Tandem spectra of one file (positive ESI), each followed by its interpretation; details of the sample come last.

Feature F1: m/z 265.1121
81.0447 12 C4H5N2+ (loss of C8H12N2OS)
113.0297 3
122.0713 100 C6H8N3+ (loss of C6H9NOS)
123.0748 6
144.0478 24 C6H10NOS+ (loss of C6H7N3)
Assignment: The ion is C12H17N4OS+. Class: Diazines. It comes off at 73 s.

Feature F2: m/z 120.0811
65.0388 4 C5H5+ (loss of C3H5N)
77.0387 28 C6H5+ (loss of C2H5N)
78.9848 4
91.0540 14 C7H7+ (loss of CH3N)
93.0701 12 C7H9+ (loss of HCN)
102.0471 4
103.0545 52 C8H7+ (loss of NH3)
105.0449 6
118.0651 7
120.0810 100 C8H10N+ precursor
Assignment: The ion is C8H10N+. It comes off at 196 s.

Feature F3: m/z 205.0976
67.0540 4
77.0388 4
91.0543 24 C7H7+ (loss of C4H6N2O2)
92.0570 2
103.0542 3
115.0543 30 C9H7+ (loss of C2H6N2O2)
116.0499 2
116.0598 5
117.0572 21 C8H7N+•
118.0648 31 C8H8N+ (piece *c1c[nH]c2ccccc12)
119.0685 3
130.0650 12 C9H8N+ indolylmethyl (quinolinium)
132.0810 9 C9H10N+ (piece *Cc1c[nH]c2ccccc12)
142.0650 9 C10H8N+ (loss of CH5NO2)
143.0727 14 C10H9N+•
144.0808 22 C10H10N+ (loss of CH3NO2)
146.0600 96 C9H8NO+ (loss of C2H5NO)
147.0635 10
159.0918 13 C10H11N2+ tryptophan immonium
170.0599 10 C11H8NO+ (loss of H2O + NH3)
188.0707 100 C11H10NO2+ (loss of NH3)
189.0743 14
Assignment: [M+H]+, C11H12N2O2, c1[nH]c2ccccc2c1CC(N)C(=O)O, Tryptophan [level 2]. (Indoles and derivatives). It comes off at 351 s.

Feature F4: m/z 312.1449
74.0237 11 C2H4NO2+
80.0494 14 C5H6N+
88.0396 11 C3H6NO2+
91.0543 13
95.0862 13 C7H11+
105.0699 11
119.0862 8 C9H11+ (loss of C6H11NO6)
126.0551 7 C6H8NO2+ (loss of C9H14O4)
133.1018 8 C10H13+ (loss of C5H9NO6)
161.0966 18 C11H13O+ (loss of C4H9NO5)
175.1123 7 C12H15O+ (loss of C3H7NO5)
191.1075 7 C12H15O2+ (loss of C3H7NO4)
193.1227 23 C12H17O2+ (loss of C3H5NO4)
202.1238 10 C13H16NO+ (loss of C2H6O5)
203.1081 10 C13H15O2+ (loss of C2H7NO4)
220.1343 19 C13H18NO2+ (loss of C2H4O4)
230.1180 7 C14H16NO2+ (loss of CH6O4)
248.1283 22 C14H18NO3+ (loss of CH2O2 + H2O)
266.1397 100 C14H20NO4+ (loss of CH2O2)
267.1431 17
294.1336 7 C15H20NO5+ (loss of H2O)
312.1455 59 C15H22NO6+ precursor
Assignment: [M+H]+ of 3-Pyrrolidineacetic acid, 2-carboxy-4-[(1Z,3E,5R)-5-carboxy-1-methyl-1,3-hexadien-1-yl]-, (2S,3S,4S)- (C15H21NO6); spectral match. CC(=CC=CC(C)C(=O)O)C1CNC(C(=O)O)C1CC(=O)O. It comes off at 422 s.

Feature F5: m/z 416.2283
81.0698 9 C6H9+
84.0806 4 C5H10N+
87.0438 3
99.0443 15 C5H7O2+
102.0912 5 C5H12NO+
115.0393 5 C5H7O3+
123.1170 19 C9H15+
159.0656 9 C7H11O4+
176.0927 5 C7H14NO4+
202.1080 3
216.1233 100 C10H18NO4+
217.1262 11
242.1395 4
416.2279 24 C20H34NO8+ precursor
Assignment: C20H34NO8+; most likely C20H33NO8 as [M+H]+. No structure assigned. It comes off at 466 s.

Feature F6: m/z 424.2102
60.0806 3
71.0728 5
86.0965 22 C5H12N+
98.9844 5 H4O4P+
104.1072 74 C5H14NO+
125.0000 16 C2H6O4P+
184.0736 100 C5H15NO4P+
185.0768 7
241.1440 3
406.1999 6 C18H33NO7P+ (loss of H2O)
424.2100 29 C18H35NO8P+ precursor
Assignment: C18H35NO8P+; most likely C18H34NO8P as [M+H]+. No structure assigned. Class: Glycerophospholipids. It comes off at 533 s.

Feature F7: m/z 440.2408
86.0965 11 C5H12N+
104.1073 4 C5H14NO+
124.9999 12 C2H6O4P+
184.0735 100 C5H15NO4P+
185.0773 6
Assignment: Lipid PC 11:0 (C19H38NO8P, [M+H]+); chains and positions are not fixed. It comes off at 545 s.

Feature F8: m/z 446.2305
67.0542 9 C5H7+
77.0394 4 C6H5+
79.0543 14 C6H7+
81.0694 7 C6H9+
91.0542 18 C7H7+
93.0700 8 C7H9+
105.0702 8 C8H9+
119.0863 4
121.1014 4
131.0860 4
133.1013 8 C10H13+
305.2114 100 C19H29O3+ (loss of C2H8NO4P)
306.2154 24
307.2192 4
Assignment: LPE 16:4, C21H36NO7P, [M+H]+; lysophosphatidylethanolamine by its class-specific fragments. It comes off at 777 s.

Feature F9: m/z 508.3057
86.0964 11 C5H12N+
98.9843 3
104.1078 5 C5H14NO+
125.0003 16 C2H6O4P+
184.0739 100 C5H15NO4P+
185.0779 4
492.3095 2
508.3031 6 C24H47NO8P+ precursor
Assignment: The ion is C24H47NO8P+. It comes off at 800 s.

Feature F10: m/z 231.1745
77.0385 12 C6H5+ (loss of C10H18O)
79.0544 16 C6H7+ (loss of C10H16O)
81.0694 8 C6H9+ (loss of C10H14O)
91.0543 45 C7H7+ (loss of C9H16O)
93.0702 7 C7H9+ (loss of C9H14O)
105.0698 34 C8H9+ (loss of C8H14O)
115.0548 9 C9H7+ (loss of C7H16O)
117.0696 12 C9H9+ (loss of C7H14O)
119.0857 18 C9H11+ (loss of C7H12O)
121.1013 9 C9H13+ (loss of C7H10O)
128.0624 8 C10H8+•
129.0707 8 C10H9+ (loss of C6H14O)
131.0854 21 C10H11+ (loss of C6H12O)
133.1013 31 C10H13+ (loss of C6H10O)
145.1013 17 C11H13+ (loss of C5H10O)
147.1170 30 C11H15+ (loss of C5H8O)
171.1169 16 C13H15+ (loss of C3H8O)
185.1323 7 C14H17+ (loss of C2H6O)
187.1491 11 C14H19+ (loss of C2H4O)
213.1638 45 C16H21+ (loss of H2O)
214.1669 8
231.1746 100 C16H23O+ precursor
Assignment: The ion is C16H23O+. It comes off at 803 s.

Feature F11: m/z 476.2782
62.0609 6 C2H8NO+
67.0547 6 C5H7+
79.0543 6 C6H7+
81.0706 7 C6H9+
93.0703 5 C7H9+
98.9843 6 H4O4P+
164.0089 7
216.0646 7
261.2220 7 C18H29O+
304.2652 12 C20H34NO+ (loss of C3H9O6P)
311.2592 11 C19H35O3+ (loss of C4H8NO4P)
335.2591 100 C21H35O3+ (loss of C2H8NO4P)
336.2613 23
Assignment: LPE 18:3, C23H42NO7P, [M+H]+; lysophosphatidylethanolamine by its class-specific fragments. It comes off at 908 s.

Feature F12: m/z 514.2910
67.0544 9 C5H7+
71.0732 9
81.0700 10 C6H9+
86.0963 43 C5H12N+
146.9818 86 C2H5NaO4P+
184.0734 46
309.2429 38 C19H33O3+
310.2484 12
455.2171 100 C21H37NaO7P+ (loss of C3H9N)
456.2208 25
Assignment: Lipid LPC 16:2 (C24H46NO7P, [M+Na]+); chains and positions are not fixed. It comes off at 931 s.

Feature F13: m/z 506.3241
86.0965 16 C5H12N+
104.1065 3
125.0000 12 C2H6O4P+
184.0735 100 C5H15NO4P+
185.0764 7
Assignment: Fragments are those of a lysophosphatidylcholine. Mass fits LPC 17:2, C25H48NO7P, as [M+H]+. It comes off at 997 s.

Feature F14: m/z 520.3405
86.0967 12 C5H12N+
98.9844 3 H4O4P+
125.0003 13 C2H6O4P+
184.0739 100 C5H15NO4P+
185.0772 5
Assignment: Lipid LPC 18:2 (C26H50NO7P, [M+H]+), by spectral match. It comes off at 1076 s.

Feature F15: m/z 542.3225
67.0545 7 C5H7+
79.0544 5 C6H7+
81.0697 9 C6H9+
86.0965 27 C5H12N+
95.0858 7 C7H11+
146.9822 70 C2H5NaO4P+
184.0739 5
337.2744 29 C21H37O3+
338.2773 7
359.2568 10
483.2489 100 C23H41NaO7P+ (loss of C3H9N)
484.2526 21
542.3224 36 C26H50NNaO7P+ precursor
Assignment: C26H50NNaO7P+; most likely C26H50NO7P as [M+Na]+. No structure assigned. Class: Glycerophospholipids. It comes off at 1076 s.

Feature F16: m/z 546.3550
86.0964 12 C5H12N+
98.9845 4
124.9996 15 C2H6O4P+
184.0735 100 C5H15NO4P+
185.0779 6
Assignment: The ion is C28H53NO7P+. Class: Glycerophospholipids. It comes off at 1177 s.

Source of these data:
Sample origin: Pseudo-nitzschia multistriata
Mass spectrometer: Bruker Daltonics maXis series
Study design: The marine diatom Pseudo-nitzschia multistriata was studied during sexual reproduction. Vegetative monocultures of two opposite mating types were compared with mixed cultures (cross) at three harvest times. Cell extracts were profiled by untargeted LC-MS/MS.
Medium: artificial sea water
Material: cell pellet endo-metabolites
Study: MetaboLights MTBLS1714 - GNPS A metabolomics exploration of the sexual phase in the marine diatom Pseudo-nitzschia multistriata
